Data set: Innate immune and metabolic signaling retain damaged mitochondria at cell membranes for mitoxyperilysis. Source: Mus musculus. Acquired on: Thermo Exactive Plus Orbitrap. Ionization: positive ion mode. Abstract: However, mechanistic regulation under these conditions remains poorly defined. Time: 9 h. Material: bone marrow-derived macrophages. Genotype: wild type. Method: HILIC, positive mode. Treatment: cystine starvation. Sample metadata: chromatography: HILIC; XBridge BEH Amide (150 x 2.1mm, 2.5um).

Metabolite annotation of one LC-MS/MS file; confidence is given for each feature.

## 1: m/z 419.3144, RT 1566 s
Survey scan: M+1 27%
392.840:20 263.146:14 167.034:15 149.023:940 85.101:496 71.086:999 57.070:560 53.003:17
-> The ion is best explained as C26H43O4+.
Assigned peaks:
- m/z 57.070 C4H9+
- m/z 71.086 C5H11+
- m/z 85.101 C6H13+
- m/z 149.023 C8H5O3+

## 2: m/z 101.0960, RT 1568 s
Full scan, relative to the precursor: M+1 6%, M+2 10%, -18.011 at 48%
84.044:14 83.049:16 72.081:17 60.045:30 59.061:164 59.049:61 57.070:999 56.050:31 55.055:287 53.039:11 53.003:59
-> Likely formula C6H12O ([M+H]+, ion C6H13O+). Class: Organooxygen compounds. (p = 0.91).
Assigned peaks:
- m/z 55.055 C4H7+
- m/z 57.070 C4H9+
- m/z 59.049 C3H7O+
Structure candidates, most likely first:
- n-Butyl vinyl ether, C=COCCCC as [M+H]+, p=0.16
- 2-Butoxyethanol, CCCCOCCO as [M+H-H2O]+, p=0.04
- 1-ethenoxy-2-methylpropane, C=COCC(C)C as [M+H]+, p=0.04
- 3-methylpentanal, CCC(C)CC=O as [M+H]+, p=0.03
- 3,3-Dimethylbutyraldehyde, CC(C)(C)CC=O as [M+H]+, p=0.03
- none of these, p=0.70

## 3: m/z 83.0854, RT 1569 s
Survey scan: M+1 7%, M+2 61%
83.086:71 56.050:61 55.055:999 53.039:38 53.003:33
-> Composition C6H11+; not identified further. May be an in-source fragment. (p = 0.99).
Assigned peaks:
- m/z 55.055 C4H7+
- m/z 83.086 C6H11+ (precursor)

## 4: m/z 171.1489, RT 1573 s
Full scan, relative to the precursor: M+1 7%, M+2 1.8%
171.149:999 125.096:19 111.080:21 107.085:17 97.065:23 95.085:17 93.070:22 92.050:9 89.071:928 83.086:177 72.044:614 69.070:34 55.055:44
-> Likely formula C9H18N2O ([M+H]+, ion C9H19N2O+). (p = 0.90).
Assigned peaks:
- m/z 55.055 C4H7+
- m/z 72.044 C3H6NO+
- m/z 83.086 C6H11+
- m/z 89.071 C3H9N2O+
- m/z 171.149 C9H19N2O+ (precursor)
Structure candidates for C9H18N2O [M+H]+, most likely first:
- 3-Cyclohexyl-1,1-dimethylurea, CN(C)C(=O)NC1CCCCC1, p=0.28
- none of these, p=0.72

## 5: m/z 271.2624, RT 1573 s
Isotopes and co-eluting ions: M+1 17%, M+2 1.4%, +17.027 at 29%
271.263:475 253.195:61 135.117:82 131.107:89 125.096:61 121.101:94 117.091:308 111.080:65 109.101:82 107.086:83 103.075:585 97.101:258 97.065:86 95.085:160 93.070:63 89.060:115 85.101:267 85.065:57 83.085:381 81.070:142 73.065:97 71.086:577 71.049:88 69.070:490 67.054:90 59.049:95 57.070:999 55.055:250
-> Likely formula C17H34O2 ([M+H]+, ion C17H35O2+). Class: Fatty Acyls. (p = 0.99).
Assigned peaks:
- m/z 55.055 C4H7+
- m/z 57.070 C4H9+
- m/z 59.049 C3H7O+
- m/z 67.054 C5H7+
- m/z 69.070 C5H9+
- m/z 71.049 C4H7O+
- m/z 71.086 C5H11+
- m/z 73.065 C4H9O+
- m/z 81.070 C6H9+
- m/z 83.085 C6H11+
- m/z 85.065 C5H9O+
- m/z 85.101 C6H13+
- m/z 93.070 C7H9+
- m/z 95.085 C7H11+
- m/z 97.065 C6H9O+
- m/z 97.101 C7H13+
- m/z 103.075 C5H11O2+
- m/z 107.086 C8H11+
- m/z 109.101 C8H13+
- m/z 111.080 C7H11O+
- m/z 117.091 C6H13O2+
- m/z 121.101 C9H13+
- m/z 125.096 C8H13O+
- m/z 131.107 C7H15O2+
- m/z 135.117 C10H15+
- m/z 271.263 C17H35O2+ (precursor)
Structure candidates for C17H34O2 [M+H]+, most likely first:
- Methyl hexadecanoate, CCCCCCCCCCCCCCCC(=O)OC, p=0.26
- none of these, p=0.74

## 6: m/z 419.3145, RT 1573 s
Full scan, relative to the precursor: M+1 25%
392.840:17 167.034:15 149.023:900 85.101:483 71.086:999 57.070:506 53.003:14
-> Precursor ion composition C26H43O4+; no structure assigned.
Assigned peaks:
- m/z 57.070 C4H9+
- m/z 71.086 C5H11+
- m/z 85.101 C6H13+
- m/z 149.023 C8H5O3+

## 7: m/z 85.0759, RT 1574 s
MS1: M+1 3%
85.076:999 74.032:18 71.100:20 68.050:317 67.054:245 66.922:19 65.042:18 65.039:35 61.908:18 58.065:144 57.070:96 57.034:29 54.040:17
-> Likely formula C4H8N2 ([M+H]+, ion C4H9N2+). (p = 0.95).
Assigned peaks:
- m/z 58.065 C3H8N+
- m/z 68.050 C4H6N+
- m/z 85.076 C4H9N2+ (precursor)
Structure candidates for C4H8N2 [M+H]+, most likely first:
- 4-aminobutanenitrile, N#CCCCN, p=0.11
- none of these, p=0.89

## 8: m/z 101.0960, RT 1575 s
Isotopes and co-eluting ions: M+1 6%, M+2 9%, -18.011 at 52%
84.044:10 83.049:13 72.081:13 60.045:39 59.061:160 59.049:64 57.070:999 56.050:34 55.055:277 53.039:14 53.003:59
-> Likely formula C6H12O ([M+H]+, ion C6H13O+). Class: Organooxygen compounds. (p = 0.91).
Assigned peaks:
- m/z 55.055 C4H7+
- m/z 57.070 C4H9+
- m/z 59.049 C3H7O+
Structure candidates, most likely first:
- n-Butyl vinyl ether, C=COCCCC as [M+H]+, p=0.16
- 2-Butoxyethanol, CCCCOCCO as [M+H-H2O]+, p=0.04
- 1-ethenoxy-2-methylpropane, C=COCC(C)C as [M+H]+, p=0.04
- 3-methylpentanal, CCC(C)CC=O as [M+H]+, p=0.03
- 3,3-Dimethylbutyraldehyde, CC(C)(C)CC=O as [M+H]+, p=0.03
- none of these, p=0.70

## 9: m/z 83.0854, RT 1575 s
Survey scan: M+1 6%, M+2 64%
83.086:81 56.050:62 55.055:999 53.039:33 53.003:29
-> Composition C6H11+; not identified further. May be an in-source fragment. (p = 0.99).
Assigned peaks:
- m/z 55.055 C4H7+
- m/z 83.086 C6H11+ (precursor)

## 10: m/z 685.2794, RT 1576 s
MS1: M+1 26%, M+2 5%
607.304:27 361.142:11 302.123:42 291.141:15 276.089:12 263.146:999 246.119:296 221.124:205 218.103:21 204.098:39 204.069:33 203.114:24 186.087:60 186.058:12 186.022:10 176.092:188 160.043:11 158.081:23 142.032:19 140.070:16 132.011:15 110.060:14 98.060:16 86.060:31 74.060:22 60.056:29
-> Formula only (level 4): C33H41FN6O7S, [M+H]+.
Assigned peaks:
- m/z 176.092 C7H14NO4+
- m/z 186.087 C7H12N3O3+
- m/z 221.124 C7H17N4O4+
- m/z 246.119 C8H16N5O4+

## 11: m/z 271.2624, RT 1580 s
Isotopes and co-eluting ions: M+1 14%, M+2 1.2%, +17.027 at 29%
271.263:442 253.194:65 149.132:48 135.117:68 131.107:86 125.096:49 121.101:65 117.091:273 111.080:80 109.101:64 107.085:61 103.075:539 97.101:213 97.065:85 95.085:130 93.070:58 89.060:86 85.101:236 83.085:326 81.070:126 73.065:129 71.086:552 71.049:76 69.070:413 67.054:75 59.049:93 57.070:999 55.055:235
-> Likely formula C17H34O2 ([M+H]+, ion C17H35O2+). Class: Fatty Acyls. (p = 0.99).
Assigned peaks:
- m/z 55.055 C4H7+
- m/z 57.070 C4H9+
- m/z 59.049 C3H7O+
- m/z 67.054 C5H7+
- m/z 69.070 C5H9+
- m/z 71.049 C4H7O+
- m/z 71.086 C5H11+
- m/z 73.065 C4H9O+
- m/z 81.070 C6H9+
- m/z 83.085 C6H11+
- m/z 85.101 C6H13+
- m/z 93.070 C7H9+
- m/z 95.085 C7H11+
- m/z 97.065 C6H9O+
- m/z 97.101 C7H13+
- m/z 103.075 C5H11O2+
- m/z 107.085 C8H11+
- m/z 109.101 C8H13+
- m/z 111.080 C7H11O+
- m/z 117.091 C6H13O2+
- m/z 121.101 C9H13+
- m/z 125.096 C8H13O+
- m/z 131.107 C7H15O2+
- m/z 135.117 C10H15+
- m/z 149.132 C11H17+
- m/z 271.263 C17H35O2+ (precursor)
Structure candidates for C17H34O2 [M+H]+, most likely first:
- Methyl hexadecanoate, CCCCCCCCCCCCCCCC(=O)OC, p=0.26
- none of these, p=0.74

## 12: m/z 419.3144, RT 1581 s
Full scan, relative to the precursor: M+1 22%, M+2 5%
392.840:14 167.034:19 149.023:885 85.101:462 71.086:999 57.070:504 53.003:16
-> Level 4: C26H43O4+.
Assigned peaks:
- m/z 57.070 C4H9+
- m/z 71.086 C5H11+
- m/z 85.101 C6H13+
- m/z 149.023 C8H5O3+
